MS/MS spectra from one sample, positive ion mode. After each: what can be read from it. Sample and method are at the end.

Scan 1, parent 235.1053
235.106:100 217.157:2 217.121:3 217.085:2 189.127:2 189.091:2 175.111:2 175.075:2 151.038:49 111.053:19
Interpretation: Unassigned. Observed at 876 s.

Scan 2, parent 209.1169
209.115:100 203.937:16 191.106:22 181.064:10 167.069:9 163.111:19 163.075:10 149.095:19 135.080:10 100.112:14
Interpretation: Composition C12H17O3+; not identified further. (p = 0.97). Observed at 879 s.
Peak assignments: 135.080 C9H11O+ loss of C3H6O2; 149.095 C10H13O+ loss of C2H4O2; 163.075 C10H11O2+ loss of C2H6O; 163.111 C11H15O+ loss of CH2O2; 167.069 C9H11O3+ loss of C3H6; 191.106 C12H15O2+ loss of H2O; 209.115 C12H17O3+ precursor

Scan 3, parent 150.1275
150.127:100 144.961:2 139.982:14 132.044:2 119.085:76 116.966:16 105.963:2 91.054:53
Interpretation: Composition C10H16N+; not identified further. (p = 1.00). Observed at 879 s.
Peak assignments: 91.054 C7H7+ loss of C3H9N; 119.085 C9H11+ loss of CH5N; 150.127 C10H16N+ precursor

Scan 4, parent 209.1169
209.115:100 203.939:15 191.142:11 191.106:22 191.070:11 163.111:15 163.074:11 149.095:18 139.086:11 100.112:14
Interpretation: Composition C12H17O3+; not identified further. (p = 0.96). Observed at 880 s.
Peak assignments: 149.095 C10H13O+ loss of C2H4O2; 163.074 C10H11O2+ loss of C2H6O; 163.111 C11H15O+ loss of CH2O2; 191.106 C12H15O2+ loss of H2O; 209.115 C12H17O3+ precursor

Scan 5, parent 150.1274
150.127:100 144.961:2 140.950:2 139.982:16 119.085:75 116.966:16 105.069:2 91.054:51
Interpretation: Composition C10H16N+; not identified further. (p = 1.00). Observed at 881 s.
Peak assignments: 91.054 C7H7+ loss of C3H9N; 119.085 C9H11+ loss of CH5N; 150.127 C10H16N+ precursor

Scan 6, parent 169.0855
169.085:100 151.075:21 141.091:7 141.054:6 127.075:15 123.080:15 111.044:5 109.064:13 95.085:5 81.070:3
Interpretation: Composition C9H13O3+; not identified further. (p = 1.00). Observed at 887 s.
Peak assignments: 81.070 C6H9+ loss of C3H4O3; 95.085 C7H11+ loss of C2H2O3; 109.064 C7H9O+ loss of C2H4O2; 111.044 C6H7O2+ loss of C3H6O; 123.080 C8H11O+ loss of CH2O2; 127.075 C7H11O2+ loss of C2H2O; 141.054 C7H9O3+ loss of C2H4; 141.091 C8H13O2+ loss of CO; 151.075 C9H11O2+ loss of H2O; 169.085 C9H13O3+ precursor

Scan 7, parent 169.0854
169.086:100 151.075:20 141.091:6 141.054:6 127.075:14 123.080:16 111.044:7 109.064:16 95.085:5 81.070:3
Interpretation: Composition C9H13O3+; not identified further. (p = 1.00). Observed at 889 s.
Peak assignments: 81.070 C6H9+ loss of C3H4O3; 95.085 C7H11+ loss of C2H2O3; 109.064 C7H9O+ loss of C2H4O2; 111.044 C6H7O2+ loss of C3H6O; 123.080 C8H11O+ loss of CH2O2; 127.075 C7H11O2+ loss of C2H2O; 141.054 C7H9O3+ loss of C2H4; 141.091 C8H13O2+ loss of CO; 151.075 C9H11O2+ loss of H2O; 169.086 C9H13O3+ precursor

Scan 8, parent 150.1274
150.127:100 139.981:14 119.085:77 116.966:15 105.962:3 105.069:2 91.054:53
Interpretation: Composition C10H16N+; not identified further. Class: Benzene and substituted derivatives. (p = 1.00). Observed at 892 s.
Peak assignments: 91.054 C7H7+ loss of C3H9N; 119.085 C9H11+ loss of CH5N; 150.127 C10H16N+ precursor

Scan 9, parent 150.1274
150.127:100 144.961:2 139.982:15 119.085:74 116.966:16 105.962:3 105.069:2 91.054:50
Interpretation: Composition C10H16N+; not identified further. Class: Benzene and substituted derivatives. (p = 1.00). Observed at 894 s.
Peak assignments: 91.054 C7H7+ loss of C3H9N; 119.085 C9H11+ loss of CH5N; 150.127 C10H16N+ precursor

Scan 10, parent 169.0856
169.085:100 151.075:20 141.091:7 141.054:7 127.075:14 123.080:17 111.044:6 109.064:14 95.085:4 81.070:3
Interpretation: Likely formula C9H12O3 ([M+H]+, ion C9H13O3+). (p = 0.83). Observed at 900 s.
Peak assignments: 81.070 C6H9+ loss of C3H4O3; 95.085 C7H11+ loss of C2H2O3; 109.064 C7H9O+ loss of C2H4O2; 111.044 C6H7O2+ loss of C3H6O; 123.080 C8H11O+ loss of CH2O2; 127.075 C7H11O2+ loss of C2H2O; 141.054 C7H9O3+ loss of C2H4; 141.091 C8H13O2+ loss of CO; 151.075 C9H11O2+ loss of H2O; 169.085 C9H13O3+ precursor
Ranked candidates for C9H12O3 [M+H]+: 3-methyl-2-(3-oxobutyl)-2H-furan-5-one, CC(=O)CCC1OC(=O)C=C1C: 11%; 3,5-dimethyl-5-(2-oxopropyl)furan-2-one, CC(=O)CC1(C)C=C(C)C(=O)O1: 4%; 8-oxaspiro[4.5]decane-7,9-dione, O=C1CC2(CCCC2)CC(=O)O1: 3%; something else: 82%

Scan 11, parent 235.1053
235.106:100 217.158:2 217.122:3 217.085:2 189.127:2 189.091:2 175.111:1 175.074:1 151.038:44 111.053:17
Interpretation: No annotation. Observed at 901 s.

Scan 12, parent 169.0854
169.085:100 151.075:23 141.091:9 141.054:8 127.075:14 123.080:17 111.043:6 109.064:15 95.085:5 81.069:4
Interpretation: Composition C9H13O3+; not identified further. (p = 1.00). Observed at 902 s.
Peak assignments: 81.069 C6H9+ loss of C3H4O3; 95.085 C7H11+ loss of C2H2O3; 109.064 C7H9O+ loss of C2H4O2; 111.043 C6H7O2+ loss of C3H6O; 123.080 C8H11O+ loss of CH2O2; 127.075 C7H11O2+ loss of C2H2O; 141.054 C7H9O3+ loss of C2H4; 141.091 C8H13O2+ loss of CO; 151.075 C9H11O2+ loss of H2O; 169.085 C9H13O3+ precursor

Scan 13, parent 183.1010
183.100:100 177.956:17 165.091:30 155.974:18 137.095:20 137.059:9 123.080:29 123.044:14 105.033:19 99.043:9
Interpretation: Likely formula C10H14O3 ([M+H]+, ion C10H15O3+). (p = 0.78). Observed at 902 s.
Peak assignments: 99.043 C5H7O2+ loss of C5H8O; 105.033 C7H5O+ loss of C3H10O2; 123.044 C7H7O2+ loss of C3H8O; 123.080 C8H11O+ loss of C2H4O2; 137.059 C8H9O2+ loss of C2H6O; 137.095 C9H13O+ loss of CH2O2; 165.091 C10H13O2+ loss of H2O; 183.100 C10H15O3+ precursor

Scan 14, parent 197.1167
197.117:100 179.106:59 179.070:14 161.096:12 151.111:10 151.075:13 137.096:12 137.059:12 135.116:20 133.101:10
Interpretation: [M+H]+ of C11H16O3. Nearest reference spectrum Loliolide, C1(C)(C)CC(O)CC2(C)OC(=O)C=C12; the fit is partial, so an isomer is as likely. (Organoheterocyclic compounds > Benzofurans). Observed at 904 s.
Peak assignments: 133.101 C10H13+ loss of CH2O2 + H2O; 135.116 C10H15+ loss of CH2O3; 137.059 C8H9O2+ loss of C3H8O; 137.096 C9H13O+ loss of C2H4O2; 151.075 C9H11O2+ loss of C2H6O; 151.111 C10H15O+ loss of CH2O2; 161.096 C11H13O+ loss of 2 H2O; 179.106 C11H15O2+ loss of H2O; 197.117 C11H17O3+ precursor

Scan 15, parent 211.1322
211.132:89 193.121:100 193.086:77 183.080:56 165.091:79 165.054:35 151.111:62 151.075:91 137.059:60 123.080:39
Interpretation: Level 4: C12H19O3+. Observed at 904 s.
Peak assignments: 123.080 C8H11O+ loss of C4H8O2; 137.059 C8H9O2+ loss of C4H10O; 151.075 C9H11O2+ loss of C3H8O; 151.111 C10H15O+ loss of C2H4O2; 165.091 C10H13O2+ loss of C2H6O; 193.121 C12H17O2+ loss of H2O; 211.132 C12H19O3+ precursor

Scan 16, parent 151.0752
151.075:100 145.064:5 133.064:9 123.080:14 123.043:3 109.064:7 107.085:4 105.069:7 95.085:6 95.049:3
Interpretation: Composition C9H11O2+; not identified further. (p = 1.00). Observed at 907 s.
Peak assignments: 95.049 C6H7O+ loss of C3H4O; 95.085 C7H11+ loss of C2O2; 105.069 C8H9+ loss of CH2O2; 107.085 C8H11+ loss of CO2; 109.064 C7H9O+ loss of C2H2O; 123.043 C7H7O2+ loss of C2H4; 123.080 C8H11O+ loss of CO; 133.064 C9H9O+ loss of H2O; 151.075 C9H11O2+ precursor

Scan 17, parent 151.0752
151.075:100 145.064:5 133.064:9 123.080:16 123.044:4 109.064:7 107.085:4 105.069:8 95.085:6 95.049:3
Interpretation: Composition C9H11O2+; not identified further. (p = 1.00). Observed at 911 s.
Peak assignments: 95.049 C6H7O+ loss of C3H4O; 95.085 C7H11+ loss of C2O2; 105.069 C8H9+ loss of CH2O2; 107.085 C8H11+ loss of CO2; 109.064 C7H9O+ loss of C2H2O; 123.044 C7H7O2+ loss of C2H4; 123.080 C8H11O+ loss of CO; 133.064 C9H9O+ loss of H2O; 151.075 C9H11O2+ precursor

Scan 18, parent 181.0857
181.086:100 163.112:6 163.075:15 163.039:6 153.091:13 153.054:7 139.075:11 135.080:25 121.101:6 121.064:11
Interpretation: Likely formula C10H12O3 ([M+H]+, ion C10H13O3+). (p = 0.83). Observed at 916 s.
Peak assignments: 121.064 C8H9O+ loss of C2H4O2; 135.080 C9H11O+ loss of CH2O2; 139.075 C8H11O2+ loss of C2H2O; 153.054 C8H9O3+ loss of C2H4; 153.091 C9H13O2+ loss of CO; 163.075 C10H11O2+ loss of H2O; 181.086 C10H13O3+ precursor

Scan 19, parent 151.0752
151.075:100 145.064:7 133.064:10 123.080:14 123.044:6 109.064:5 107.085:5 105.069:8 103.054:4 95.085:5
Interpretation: Composition C9H11O2+; not identified further. (p = 1.00). Observed at 926 s.
Peak assignments: 95.085 C7H11+ loss of C2O2; 103.054 C8H7+ loss of CH4O2; 105.069 C8H9+ loss of CH2O2; 107.085 C8H11+ loss of CO2; 109.064 C7H9O+ loss of C2H2O; 123.044 C7H7O2+ loss of C2H4; 123.080 C8H11O+ loss of CO; 133.064 C9H9O+ loss of H2O; 151.075 C9H11O2+ precursor

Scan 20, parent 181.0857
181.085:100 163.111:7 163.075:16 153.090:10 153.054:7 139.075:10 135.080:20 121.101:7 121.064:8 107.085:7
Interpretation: Likely formula C10H12O3 ([M+H]+, ion C10H13O3+). (p = 0.84). Observed at 934 s.
Peak assignments: 107.085 C8H11+ loss of C2H2O3; 121.064 C8H9O+ loss of C2H4O2; 135.080 C9H11O+ loss of CH2O2; 139.075 C8H11O2+ loss of C2H2O; 153.054 C8H9O3+ loss of C2H4; 153.090 C9H13O2+ loss of CO; 163.075 C10H11O2+ loss of H2O; 181.085 C10H13O3+ precursor

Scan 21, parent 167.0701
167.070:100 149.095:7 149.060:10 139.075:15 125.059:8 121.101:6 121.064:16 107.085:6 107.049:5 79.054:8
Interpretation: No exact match. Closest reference: 3,4-dihydroxyphenylglycol, OCC(O)c1ccc(O)c(O)c1 ([M+H-H2O]+ 153.0546), shifted by +14.0157 (+CH2). Ion formula C9H11O3+. The scaffold is a hypothesis. Observed at 935 s.
Peak assignments: 79.054 C6H7+ loss of C3H4O3; 107.049 C7H7O+ loss of C2H4O2; 121.064 C8H9O+ loss of CH2O2; 125.059 C7H9O2+ loss of C2H2O; 139.075 C8H11O2+ loss of CO; 149.060 C9H9O2+ loss of H2O; 167.070 C9H11O3+ precursor

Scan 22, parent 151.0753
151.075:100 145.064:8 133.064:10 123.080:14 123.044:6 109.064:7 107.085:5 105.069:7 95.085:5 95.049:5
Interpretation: Composition C9H11O2+; not identified further. (p = 1.00). Observed at 937 s.
Peak assignments: 95.049 C6H7O+ loss of C3H4O; 95.085 C7H11+ loss of C2O2; 105.069 C8H9+ loss of CH2O2; 107.085 C8H11+ loss of CO2; 109.064 C7H9O+ loss of C2H2O; 123.044 C7H7O2+ loss of C2H4; 123.080 C8H11O+ loss of CO; 133.064 C9H9O+ loss of H2O; 151.075 C9H11O2+ precursor

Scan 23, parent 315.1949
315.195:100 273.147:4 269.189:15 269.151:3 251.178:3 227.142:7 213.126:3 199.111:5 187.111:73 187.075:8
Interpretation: Tentative: 1,4a-dimethyl-9-oxo-7-propan-2-yl-3,4,10,10a-tetrahydro-2H-phenanthrene-1-carboxylic acid (C20H26O3, [M+H]+), O=C(O)C1(C)CCCC2(C)c3ccc(C(C)C)cc3C(=O)CC12, or a close isomer. Class: Lipids and lipid-like molecules / Prenol lipids. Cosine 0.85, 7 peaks. Observed at 938 s.
Peak assignments: 187.111 C13H15O+; 199.111 C14H15O+; 213.126 C15H17O+; 227.142 C16H19O+ loss of C4H8O2; 251.178 C19H23+ loss of CH2O2 + H2O; 269.189 C19H25O+ loss of CH2O2; 273.147 C17H21O3+ loss of C3H6; 315.195 C20H27O3+ precursor

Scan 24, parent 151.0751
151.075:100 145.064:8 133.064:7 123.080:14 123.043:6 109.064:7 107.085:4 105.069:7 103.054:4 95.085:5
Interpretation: Composition C9H11O2+; not identified further. (p = 1.00). Observed at 943 s.
Peak assignments: 95.085 C7H11+ loss of C2O2; 103.054 C8H7+ loss of CH4O2; 105.069 C8H9+ loss of CH2O2; 107.085 C8H11+ loss of CO2; 109.064 C7H9O+ loss of C2H2O; 123.043 C7H7O2+ loss of C2H4; 123.080 C8H11O+ loss of CO; 133.064 C9H9O+ loss of H2O; 151.075 C9H11O2+ precursor

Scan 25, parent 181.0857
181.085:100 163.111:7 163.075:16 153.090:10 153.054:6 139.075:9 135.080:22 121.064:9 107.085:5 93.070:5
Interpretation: Likely formula C10H12O3 ([M+H]+, ion C10H13O3+). (p = 0.83). Observed at 944 s.
Peak assignments: 93.070 C7H9+ loss of C3H4O3; 107.085 C8H11+ loss of C2H2O3; 121.064 C8H9O+ loss of C2H4O2; 135.080 C9H11O+ loss of CH2O2; 139.075 C8H11O2+ loss of C2H2O; 153.054 C8H9O3+ loss of C2H4; 153.090 C9H13O2+ loss of CO; 163.075 C10H11O2+ loss of H2O; 181.085 C10H13O3+ precursor

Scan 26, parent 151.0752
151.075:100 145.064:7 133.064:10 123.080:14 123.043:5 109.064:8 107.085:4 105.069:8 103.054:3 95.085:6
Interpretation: Composition C9H11O2+; not identified further. (p = 1.00). Observed at 945 s.
Peak assignments: 95.085 C7H11+ loss of C2O2; 103.054 C8H7+ loss of CH4O2; 105.069 C8H9+ loss of CH2O2; 107.085 C8H11+ loss of CO2; 109.064 C7H9O+ loss of C2H2O; 123.043 C7H7O2+ loss of C2H4; 123.080 C8H11O+ loss of CO; 133.064 C9H9O+ loss of H2O; 151.075 C9H11O2+ precursor

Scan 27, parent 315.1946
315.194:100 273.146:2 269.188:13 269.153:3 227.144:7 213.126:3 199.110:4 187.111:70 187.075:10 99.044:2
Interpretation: Neutral formula C20H26O3 ([M+H]+); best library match 1,4a-dimethyl-9-oxo-7-propan-2-yl-3,4,10,10a-tetrahydro-2H-phenanthrene-1-carboxylic acid, SMILES CC(C)c1ccc2c(c1)C(=O)CC1C(C)(C(=O)O)CCCC21C. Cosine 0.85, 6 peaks. Observed at 951 s.
Peak assignments: 187.111 C13H15O+; 199.110 C14H15O+; 213.126 C15H17O+; 269.188 C19H25O+ loss of CH2O2; 315.194 C20H27O3+ precursor

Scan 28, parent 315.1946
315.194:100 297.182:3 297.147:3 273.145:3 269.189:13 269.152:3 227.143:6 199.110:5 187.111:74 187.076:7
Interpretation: Level 2: 1,4a-dimethyl-9-oxo-7-propan-2-yl-3,4,10,10a-tetrahydro-2H-phenanthrene-1-carboxylic acid | C20H26O3 | [M+H]+ | CC(C)c1ccc2c(c1)C(=O)CC1C(C)(C(=O)O)CCCC21C. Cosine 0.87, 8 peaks. Observed at 954 s.
Peak assignments: 187.111 C13H15O+; 199.110 C14H15O+; 227.143 C16H19O+ loss of C4H8O2; 269.189 C19H25O+ loss of CH2O2; 315.194 C20H27O3+ precursor

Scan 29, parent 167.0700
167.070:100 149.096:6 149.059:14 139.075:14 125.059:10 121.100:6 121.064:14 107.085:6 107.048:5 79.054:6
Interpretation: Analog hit: 3,4-dihydroxyphenylglycol | OCC(O)c1ccc(O)c(O)c1 | [M+H-H2O]+ | delta +14.0157 | +CH2. Ion formula C9H11O3+. The scaffold is a hypothesis. Observed at 955 s.
Peak assignments: 79.054 C6H7+ loss of C3H4O3; 107.048 C7H7O+ loss of C2H4O2; 121.064 C8H9O+ loss of CH2O2; 125.059 C7H9O2+ loss of C2H2O; 139.075 C8H11O2+ loss of CO; 149.059 C9H9O2+ loss of H2O; 167.070 C9H11O3+ precursor

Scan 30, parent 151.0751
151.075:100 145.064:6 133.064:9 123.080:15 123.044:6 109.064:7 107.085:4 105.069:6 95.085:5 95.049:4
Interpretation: Composition C9H11O2+; not identified further. (p = 1.00). Observed at 956 s.
Peak assignments: 95.049 C6H7O+ loss of C3H4O; 95.085 C7H11+ loss of C2O2; 105.069 C8H9+ loss of CH2O2; 107.085 C8H11+ loss of CO2; 109.064 C7H9O+ loss of C2H2O; 123.044 C7H7O2+ loss of C2H4; 123.080 C8H11O+ loss of CO; 133.064 C9H9O+ loss of H2O; 151.075 C9H11O2+ precursor

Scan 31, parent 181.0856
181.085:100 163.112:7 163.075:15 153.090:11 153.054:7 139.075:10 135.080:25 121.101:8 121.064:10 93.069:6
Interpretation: Composition C10H13O3+; not identified further. (p = 1.00). Observed at 957 s.
Peak assignments: 93.069 C7H9+ loss of C3H4O3; 121.064 C8H9O+ loss of C2H4O2; 135.080 C9H11O+ loss of CH2O2; 139.075 C8H11O2+ loss of C2H2O; 153.054 C8H9O3+ loss of C2H4; 153.090 C9H13O2+ loss of CO; 163.075 C10H11O2+ loss of H2O; 181.085 C10H13O3+ precursor

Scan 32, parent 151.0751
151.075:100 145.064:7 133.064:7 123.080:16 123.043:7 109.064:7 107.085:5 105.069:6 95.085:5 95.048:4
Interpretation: Composition C9H11O2+; not identified further. (p = 1.00). Observed at 958 s.
Peak assignments: 95.048 C6H7O+ loss of C3H4O; 95.085 C7H11+ loss of C2O2; 105.069 C8H9+ loss of CH2O2; 107.085 C8H11+ loss of CO2; 109.064 C7H9O+ loss of C2H2O; 123.043 C7H7O2+ loss of C2H4; 123.080 C8H11O+ loss of CO; 133.064 C9H9O+ loss of H2O; 151.075 C9H11O2+ precursor

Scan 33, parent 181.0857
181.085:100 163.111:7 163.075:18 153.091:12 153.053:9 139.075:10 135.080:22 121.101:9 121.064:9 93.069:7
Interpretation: Composition C10H13O3+; not identified further. (p = 1.00). Observed at 959 s.
Peak assignments: 93.069 C7H9+ loss of C3H4O3; 121.064 C8H9O+ loss of C2H4O2; 135.080 C9H11O+ loss of CH2O2; 139.075 C8H11O2+ loss of C2H2O; 153.053 C8H9O3+ loss of C2H4; 153.091 C9H13O2+ loss of CO; 163.075 C10H11O2+ loss of H2O; 181.085 C10H13O3+ precursor

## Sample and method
Source given for the study: environmental samples
Mass spectrometer: LTQ Orbitrap Elite
Preparation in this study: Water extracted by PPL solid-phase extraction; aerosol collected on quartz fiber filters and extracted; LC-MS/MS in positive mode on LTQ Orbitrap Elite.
Setting: coastal air
Method: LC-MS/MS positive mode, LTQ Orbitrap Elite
Material: aerosol
Latitude and longitude as deposited: 32.58 N, 117.13 W
Site: Imperial Beach
Study: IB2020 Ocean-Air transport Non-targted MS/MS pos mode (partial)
